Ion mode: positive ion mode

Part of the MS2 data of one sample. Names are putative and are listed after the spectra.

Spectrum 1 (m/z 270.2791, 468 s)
270.2792 (100, C17H36NO+ precursor), 158.1540 (26, C9H20NO+), 71.0859 (21, C5H11+), 57.0705 (20, C4H9+), 228.2321 (6, C14H30NO+ (loss of C3H6)), 184.8895 (5), 211.0821 (3), 135.0029 (2), 141.1716 (2), 72.9654 (2)
Spectrum 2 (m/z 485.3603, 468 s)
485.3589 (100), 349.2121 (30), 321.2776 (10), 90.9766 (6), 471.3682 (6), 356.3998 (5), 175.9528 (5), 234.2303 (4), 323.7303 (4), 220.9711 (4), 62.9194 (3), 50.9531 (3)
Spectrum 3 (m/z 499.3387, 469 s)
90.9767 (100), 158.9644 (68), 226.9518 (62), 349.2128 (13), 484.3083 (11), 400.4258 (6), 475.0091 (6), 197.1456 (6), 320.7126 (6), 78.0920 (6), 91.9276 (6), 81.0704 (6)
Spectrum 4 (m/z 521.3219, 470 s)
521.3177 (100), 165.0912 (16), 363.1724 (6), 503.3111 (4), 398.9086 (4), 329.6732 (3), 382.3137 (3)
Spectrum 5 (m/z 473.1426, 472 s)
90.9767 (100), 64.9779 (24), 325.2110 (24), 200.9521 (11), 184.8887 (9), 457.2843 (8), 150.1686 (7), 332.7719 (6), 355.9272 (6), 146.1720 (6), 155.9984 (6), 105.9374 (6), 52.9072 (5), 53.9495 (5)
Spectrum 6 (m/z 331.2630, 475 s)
331.2628 (100, C22H35O2+ precursor), 149.0601 (35, C9H9O2+), 81.0701 (33, C6H9+), 161.1329 (32, C12H17+), 133.1013 (29, C10H13+), 147.1170 (27, C11H15+), 121.1016 (27, C9H13+), 95.0856 (27, C7H11+), 109.1013 (26, C8H13+), 135.1168 (13, C10H15+), 107.0856 (12, C8H11+), 105.0698 (12, C8H9+), 119.0856 (12, C9H11+), 67.0547 (11, C5H7+), 91.0545 (11, C7H7+), 149.1324 (11, C11H17+), 123.1170 (10, C9H15+), 175.1487 (10, C13H19+), 93.0701 (9, C7H9+), 189.1632 (9, C14H21+), 97.1014 (8, C7H13+), 83.0859 (7, C6H11+), 69.0704 (7, C5H9+), 171.8050 (6), 183.0163 (6), 129.8368 (6), 265.2521 (6, C18H33O+ (loss of C4H2O)), 177.1637 (6, C13H21+)
Spectrum 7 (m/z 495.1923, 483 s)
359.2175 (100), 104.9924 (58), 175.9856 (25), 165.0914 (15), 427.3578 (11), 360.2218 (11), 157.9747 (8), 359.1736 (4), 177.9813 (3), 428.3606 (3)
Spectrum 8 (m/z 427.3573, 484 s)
165.0913 (100, C10H13O2+), 69.0703 (27, C5H9+), 359.2176 (25), 104.9925 (18), 83.0858 (10, C6H11+), 205.1224 (9, C13H17O2+), 427.3582 (8, C29H47O2+ precursor), 163.1119 (8, C11H15O+), 97.1013 (7, C7H13+), 191.1072 (7, C12H15O2+), 149.0965 (6, C10H13O+), 177.0914 (6, C11H13O2+), 81.0701 (6, C6H9+), 95.0854 (6, C7H11+), 109.1015 (5, C8H13+), 57.0704 (5, C4H9+), 166.0945 (5), 203.1074 (5, C13H15O2+), 175.1121 (4, C12H15O+), 360.2197 (4), 201.1642 (4), 219.1385 (3), 111.1170 (3), 409.3466 (3), 184.8890 (3)
Spectrum 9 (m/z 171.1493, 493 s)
171.1494 (100, C9H19N2O+ precursor), 89.0710 (74, C3H9N2O+ (loss of C6H10)), 100.1123 (46, C6H14N+ (loss of C3H5NO)), 72.0447 (44, C3H6NO+ (loss of C6H13N)), 130.0614 (28), 83.0858 (18, C6H11+ (loss of C3H8N2O)), 88.9528 (14), 62.9822 (11), 84.0448 (6, C4H6NO+ (loss of C5H13N)), 130.0511 (5), 55.0548 (5, C4H7+), 128.1438 (3), 72.0811 (3), 79.0190 (3)
Spectrum 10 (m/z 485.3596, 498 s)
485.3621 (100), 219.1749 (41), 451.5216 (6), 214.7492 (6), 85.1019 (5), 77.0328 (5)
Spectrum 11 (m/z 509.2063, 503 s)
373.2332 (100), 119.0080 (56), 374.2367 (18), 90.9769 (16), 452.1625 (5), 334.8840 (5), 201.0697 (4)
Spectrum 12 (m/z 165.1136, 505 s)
124.0870 (100, C6H10N3+ (loss of C2H3N)), 148.0870 (82, C8H10N3+ (loss of NH3)), 107.0605 (62, C6H7N2+ (loss of C2H6N2)), 120.0809 (61), 165.1136 (61, C8H13N4+ precursor), 83.0606 (29, C4H7N2+ (loss of C4H6N2)), 125.0708 (9), 59.0608 (9, C2H7N2+)
Spectrum 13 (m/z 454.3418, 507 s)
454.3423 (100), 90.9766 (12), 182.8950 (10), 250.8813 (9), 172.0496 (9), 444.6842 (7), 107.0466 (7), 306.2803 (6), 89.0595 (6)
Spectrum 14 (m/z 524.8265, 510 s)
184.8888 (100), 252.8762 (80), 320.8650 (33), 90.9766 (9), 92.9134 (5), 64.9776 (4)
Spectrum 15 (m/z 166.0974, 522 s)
124.0870 (100, C6H10N3+ (loss of C2H2O)), 120.0808 (52), 166.0975 (42, C8H12N3O+ precursor), 148.0870 (32, C8H10N3+ (loss of H2O)), 107.0604 (24, C6H7N2+ (loss of C2H5NO)), 84.9598 (24), 83.0606 (15, C4H7N2+ (loss of C4H5NO)), 125.0717 (10, C6H9N2O+ (loss of C2H3N)), 125.0817 (9), 102.9702 (6), 59.0609 (5, C2H7N2+)
Spectrum 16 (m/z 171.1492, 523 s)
171.1494 (100, C9H19N2O+ precursor), 100.1121 (71, C6H14N+ (loss of C3H5NO)), 89.0711 (69, C3H9N2O+ (loss of C6H10)), 72.0447 (42, C3H6NO+ (loss of C6H13N)), 130.0612 (25), 62.9821 (16), 83.0856 (7, C6H11+ (loss of C3H8N2O)), 129.9872 (6), 55.0547 (5, C4H7+), 130.0513 (4), 74.0355 (3)
Spectrum 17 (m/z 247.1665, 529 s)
124.0870 (100, C6H10N3+), 107.9669 (10), 88.0759 (3)
Spectrum 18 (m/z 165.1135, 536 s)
124.0870 (100, C6H10N3+ (loss of C2H3N)), 148.0871 (79, C8H10N3+ (loss of NH3)), 107.0605 (60, C6H7N2+ (loss of C2H6N2)), 165.1137 (56, C8H13N4+ precursor), 83.0606 (35, C4H7N2+ (loss of C4H6N2)), 120.0808 (35), 59.0609 (7, C2H7N2+), 125.0709 (6), 125.0821 (3)
Spectrum 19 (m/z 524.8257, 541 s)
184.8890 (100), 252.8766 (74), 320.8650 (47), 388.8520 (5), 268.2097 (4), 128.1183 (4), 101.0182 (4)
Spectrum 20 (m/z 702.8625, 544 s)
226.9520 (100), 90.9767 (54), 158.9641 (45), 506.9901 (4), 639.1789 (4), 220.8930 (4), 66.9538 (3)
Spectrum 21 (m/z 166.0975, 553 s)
124.0870 (100, C6H10N3+ (loss of C2H2O)), 166.0974 (37, C8H12N3O+ precursor), 120.0809 (26), 148.0871 (24, C8H10N3+ (loss of H2O)), 107.0604 (18, C6H7N2+ (loss of C2H5NO)), 83.0606 (11, C4H7N2+ (loss of C4H5NO)), 125.0710 (11, C6H9N2O+ (loss of C2H3N)), 125.0821 (6)

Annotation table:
1 (270.2791): Likely formula C17H35NO ([M+H]+, ion C17H36NO+). (p = 0.95).
Chance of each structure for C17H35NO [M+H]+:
- 0.20 N,N-bis(2-ethylhexyl)formamide, CCCCC(CC)CN(C=O)CC(CC)CCCC
- 0.06 N,N-dioctylformamide, CCCCCCCCN(C=O)CCCCCCCC
- 0.04 N-octylnonanamide, CCCCCCCCNC(=O)CCCCCCCC
- 0.70 something else
2 (485.3603): Unassigned.
3 (499.3387): No confident match or formula.
4 (521.3219): No confident match or formula.
5 (473.1426): No annotation.
6 (331.2630): Composition C22H35O2+; not identified further. (p = 1.00)
7 (495.1923): Unassigned.
8 (427.3573): Composition C29H47O2+; not identified further. (p = 0.99)
9 (171.1493): Likely formula C9H18N2O ([M+H]+, ion C9H19N2O+).
10 (485.3596): Unknown.
11 (509.2063): No confident match or formula.
12 (165.1136): Composition C8H13N4+; not identified further.
13 (454.3418): No confident match or formula.
14 (524.8265): Unknown.
15 (166.0974): Likely formula C8H11N3O ([M+H]+, ion C8H12N3O+).
Chance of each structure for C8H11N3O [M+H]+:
- 0.11 N-(2,4-diaminophenyl)acetamide, CC(=O)Nc1ccc(N)cc1N
- 0.89 something else
16 (171.1492): Likely formula C9H18N2O ([M+H]+, ion C9H19N2O+).
17 (247.1665): Composition C12H19N6+; not identified further. (p = 0.92)
18 (165.1135): Composition C8H13N4+; not identified further.
19 (524.8257): Unassigned.
20 (702.8625): Not annotated.
21 (166.0975): Likely formula C8H11N3O ([M+H]+, ion C8H12N3O+). (p = 0.96)
